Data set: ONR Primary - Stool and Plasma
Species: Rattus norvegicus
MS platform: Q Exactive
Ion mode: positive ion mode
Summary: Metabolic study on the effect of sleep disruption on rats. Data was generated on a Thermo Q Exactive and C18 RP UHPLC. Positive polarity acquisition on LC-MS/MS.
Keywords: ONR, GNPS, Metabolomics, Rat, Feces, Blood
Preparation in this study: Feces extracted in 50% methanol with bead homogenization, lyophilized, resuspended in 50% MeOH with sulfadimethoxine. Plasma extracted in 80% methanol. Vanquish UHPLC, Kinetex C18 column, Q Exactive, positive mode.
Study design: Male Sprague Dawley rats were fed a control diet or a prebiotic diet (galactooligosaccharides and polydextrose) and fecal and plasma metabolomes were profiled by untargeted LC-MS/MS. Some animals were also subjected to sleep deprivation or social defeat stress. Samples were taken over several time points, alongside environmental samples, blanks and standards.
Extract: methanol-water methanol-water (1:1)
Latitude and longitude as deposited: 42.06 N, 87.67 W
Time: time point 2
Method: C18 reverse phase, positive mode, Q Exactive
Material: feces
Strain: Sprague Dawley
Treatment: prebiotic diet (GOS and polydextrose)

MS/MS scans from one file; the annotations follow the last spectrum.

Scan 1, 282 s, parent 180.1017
{56.9655, 1}; {58.0235, 1}; {72.9863, 1}; {81.0701, 1} C6H9+ (loss of C4H5NO2); {91.0544, 1} C7H7+ (loss of C3H7NO2); {93.0701, 2} C7H9+ (loss of C3H5NO2); {95.0496, 1} C6H7O+ (loss of C4H7NO); {95.0865, 1} C7H11+ (loss of C3H3NO2); {97.9919, 1}; {105.0701, 1} C8H9+ (loss of C2H5NO2); {107.0859, 1} C8H11+ (loss of C2H3NO2); {110.0967, 2} C7H12N+ (loss of C3H2O2); {116.9723, 1}; {119.0489, 1} C8H7O+ (loss of C2H7NO); {119.0857, 2} C9H11+ (loss of CH3NO2); {120.0522, 1}; {120.0809, 11} C8H10N+ (loss of C2H4O2); {121.0887, 7} C8H11N+•; {121.1013, 4} C9H13+ (loss of CHNO2); {133.1013, 2}; {134.0965, 1} C9H12N+ (loss of CH2O2); {135.0807, 1} C9H11O+ (loss of CH3NO); {135.1059, 1}; {135.1165, 1}; {136.1120, 3} C9H14N+ (loss of CO2); {137.0596, 4} C8H9O2+ (loss of C2H5N); {138.0913, 13} C8H12NO+ (loss of C2H2O); {140.0680, 3}; {147.0446, 1}; {152.1059, 1}; {161.0963, 1}; {161.1331, 1}; {162.0909, 5} C10H12NO+ (loss of H2O); {163.1112, 1}; {180.1018, 100} precursor
Scan 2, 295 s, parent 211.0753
{54.9563, 5}; {81.0339, 7} C5H5O+; {107.0493, 21} C7H7O+; {155.0852, 30} C12H11+ (loss of C2O2); {165.0698, 11} C13H9+ (loss of CH2O2); {167.0177, 6}; {167.0702, 14}; {169.1011, 9}; {178.0641, 14}; {183.0806, 23} C13H11O+ (loss of CO); {187.0699, 9}; {211.0755, 100} precursor
Scan 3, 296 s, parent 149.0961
{79.0549, 5} C6H7+ (loss of C4H6O); {81.0704, 2} C6H9+ (loss of C4H4O); {91.0547, 4} C7H7+ (loss of C3H6O); {93.0703, 18} C7H9+ (loss of C3H4O); {95.0494, 1} C6H7O+ (loss of C4H6); {103.0546, 1} C8H7+ (loss of C2H6O); {105.0702, 9} C8H9+ (loss of C2H4O); {107.0861, 2} C8H11+ (loss of C2H2O); {119.0855, 1} C9H11+ (loss of CH2O); {121.0285, 3}; {121.0647, 1} C8H9O+ (loss of C2H4); {121.1013, 20} C9H13+ (loss of CO); {122.1045, 1}; {123.0806, 3} C8H11O+ (loss of C2H2); {131.0857, 1} C10H11+ (loss of H2O); {149.0961, 100} precursor
Scan 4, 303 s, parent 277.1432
{55.0550, 6} C4H7+; {57.0342, 6} C3H5O+; {81.0705, 8} C6H9+; {93.0704, 18} C7H9+; {95.0859, 7} C7H11+; {107.0857, 8} C8H11+; {121.1012, 11} C9H13+; {135.1170, 6} C10H15+; {139.0755, 10} C8H11O2+; {149.1324, 5} C11H17+; {151.0752, 11} C9H11O2+; {163.0754, 7} C10H11O2+; {165.0909, 37} C10H13O2+; {175.0751, 7} C11H11O2+; {175.1114, 8} C12H15O+; {177.0907, 7} C11H13O2+; {189.0910, 26} C12H13O2+ (loss of C4H8O2); {189.1274, 13} C13H17O+ (loss of C3H4O3); {199.1122, 6} C14H15O+ (loss of C2H6O3); {203.1066, 22} C13H15O2+ (loss of C3H6O2); {203.1425, 9} C14H19O+ (loss of C2H2O3); {213.1271, 16} C15H17O+ (loss of CH2O2 + H2O); {215.1064, 26} C14H15O2+ (loss of C2H6O2); {216.1142, 6}; {217.1220, 25} C14H17O2+ (loss of C2H4O2); {223.1110, 5}; {226.0987, 10}; {231.1378, 100} C15H19O2+ (loss of CH2O2); {231.1747, 5}; {232.1409, 6}; {241.1219, 36} C16H17O2+ (loss of 2 H2O); {244.1089, 7}; {249.1119, 7} C14H17O4+ (loss of C2H4); {259.1326, 88} C16H19O3+ (loss of H2O); {260.1361, 7}; {277.1430, 27} precursor
Scan 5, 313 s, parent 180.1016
{56.9655, 2}; {81.0705, 1} C6H9+ (loss of C4H5NO2); {93.0703, 1} C7H9+ (loss of C3H5NO2); {95.0860, 1} C7H11+ (loss of C3H3NO2); {107.0732, 1}; {107.0855, 1} C8H11+ (loss of C2H3NO2); {110.0965, 2} C7H12N+ (loss of C3H2O2); {116.0023, 1}; {116.9723, 1}; {119.0856, 1} C9H11+ (loss of CH3NO2); {120.0809, 11} C8H10N+ (loss of C2H4O2); {121.0889, 7} C8H11N+•; {121.1011, 3} C9H13+ (loss of CHNO2); {133.1010, 1}; {134.0963, 3} C9H12N+ (loss of CH2O2); {136.1122, 3} C9H14N+ (loss of CO2); {137.0596, 1} C8H9O2+ (loss of C2H5N); {138.0912, 14} C8H12NO+ (loss of C2H2O); {140.0681, 2}; {162.0912, 5} C10H12NO+ (loss of H2O); {180.1018, 100} precursor
Scan 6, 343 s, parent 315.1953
{69.0705, 9} C5H9+; {81.0703, 11} C6H9+; {93.0704, 9} C7H9+; {95.0861, 28} C7H11+; {105.0705, 11} C8H9+; {107.0858, 18} C8H11+; {109.1016, 11} C8H13+; {119.0859, 20} C9H11+; {121.1014, 22} C9H13+; {133.1011, 8} C10H13+; {135.1165, 7} C10H15+; {145.1011, 17} C11H13+; {147.0804, 18} C10H11O+; {147.1168, 12} C11H15+; {149.0959, 44} C10H13O+; {157.1008, 8} C12H13+; {159.0807, 7} C11H11O+; {159.1172, 17} C12H15+; {171.0807, 31} C12H11O+; {173.1329, 20} C13H17+; {175.1120, 16} C12H15O+; {185.1321, 8} C14H17+; {187.1118, 56} C13H15O+; {189.1280, 10} C13H17O+; {197.1325, 8} C15H17+; {201.1632, 8} C15H21+; {213.1272, 15} C15H17O+; {227.1431, 54} C16H19O+ (loss of C4H8O2); {251.1789, 7}; {269.1902, 100} C19H25O+ (loss of CH2O2); {270.1939, 15}; {279.1736, 8}; {293.1421, 12}; {297.1861, 22} C20H25O2+ (loss of H2O); {311.1535, 17}; {315.1953, 93} precursor
Scan 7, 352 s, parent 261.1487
{55.0550, 7} C4H7+; {71.0499, 5} C4H7O+; {81.0707, 4} C6H9+; {83.0498, 5} C5H7O+; {99.0445, 37} C5H7O2+; {101.0602, 19} C5H9O2+; {105.0705, 5} C8H9+; {107.0862, 6} C8H11+; {109.0654, 5} C7H9O+; {119.0858, 16} C9H11+; {129.0549, 7} C6H9O3+; {131.0861, 6} C10H11+; {133.1014, 25} C10H13+; {135.0806, 17} C9H11O+; {137.0601, 5} C8H9O2+; {145.1017, 5} C11H13+; {147.0805, 36} C10H11O+; {155.0860, 6} C12H11+; {159.0807, 17} C11H11O+; {159.1175, 6} C12H15+; {161.0960, 17} C11H13O+; {163.0754, 11} C10H11O2+ (loss of C6H10O); {173.0961, 12} C12H13O+ (loss of C4H8O2); {173.1323, 12} C13H17+ (loss of C3H4O3); {183.1172, 15} C14H15+ (loss of C2H6O3); {186.1049, 5}; {187.1116, 12} C13H15O+ (loss of C3H6O2); {187.1487, 4} C14H19+ (loss of C2H2O3); {197.1324, 13} C15H17+ (loss of CH2O2 + H2O); {199.1117, 33} C14H15O+ (loss of C2H6O2); {201.1273, 25} C14H17O+ (loss of C2H4O2); {215.1430, 54} C15H19O+ (loss of CH2O2); {225.1274, 21} C16H17O+ (loss of 2 H2O); {243.1380, 100} C16H19O2+ (loss of H2O); {244.1422, 9}; {261.1496, 82} precursor
Scan 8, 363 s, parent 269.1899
{79.9089, 5}; {81.0706, 6} C6H9+; {107.0859, 6} C8H11+; {147.0805, 14} C10H11O+; {157.0653, 11} C11H9O+; {157.1006, 6} C12H13+; {171.0805, 35} C12H11O+ (loss of C7H14); {173.0963, 6} C12H13O+ (loss of C7H12); {175.1123, 12} C12H15O+ (loss of C7H10); {185.1646, 5}; {187.1118, 100} C13H15O+ (loss of C6H10); {199.1114, 45} C14H15O+ (loss of C5H10); {201.0693, 4}; {203.8232, 5}; {209.1322, 13} C16H17+ (loss of C3H8O); {213.1274, 45} C15H17O+ (loss of C4H8); {227.1426, 43} C16H19O+ (loss of C3H6); {251.1789, 8} C19H23+ (loss of H2O); {269.1897, 82} precursor

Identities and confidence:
1 (180.1017): Composition C10H14NO2+; not identified further.
2 (211.0753): Composition C14H11O2+; not identified further.
3 (149.0961): Composition C10H13O+; not identified further.
4 (277.1432): Ion C16H21O4+, likely [M+H]+ of C16H20O4; structure open.
Structure candidates, most likely first: 0.21 CC1=C(C)C(=O)C(CCC2(C)CCC(=O)O2)=C(C)C1=O as [M+H]+; 0.16 CC(=CCC1=C(C)C(=O)C(C)=C(C)C1=O)CCC(=O)O as [M+H]+; 0.07 Tocopheronic acid, CC1=C(C)C(=O)C(CCC(C)(O)CCC(=O)O)=C(C)C1=O as [M+H-H2O]+; 0.56 none of these
5 (180.1016): Composition C10H14NO2+; not identified further.
6 (315.1953): Composition C20H27O3+; not identified further.
7 (261.1487): Ion C16H21O3+, likely [M+H]+ of C16H20O3; structure open.
Structure candidates, most likely first: 0.06 CC(O)C=CC1C=CC(=O)C1=CCCCCCC(=O)O as [M+H-H2O]+; 0.05 CC=CCC1C=CC(=O)C1=CCC1CCCC(=O)O1 as [M+H]+; 0.89 none of these
8 (269.1899): Composition C19H25O+; not identified further. Class: Prenol lipids.
Structure candidates, most likely first: 0.19 CC1CCCC2(C)C1=CC(=O)c1cc(C(C)C)ccc12 as [M+H]+; 0.16 19-Nor-4-hydroxyabieta-8,11,13-trien-7-one, CC(C)c1ccc2c(c1)C(=O)CC1C(C)(O)CCCC21C as [M+H-H2O]+; 0.65 none of these
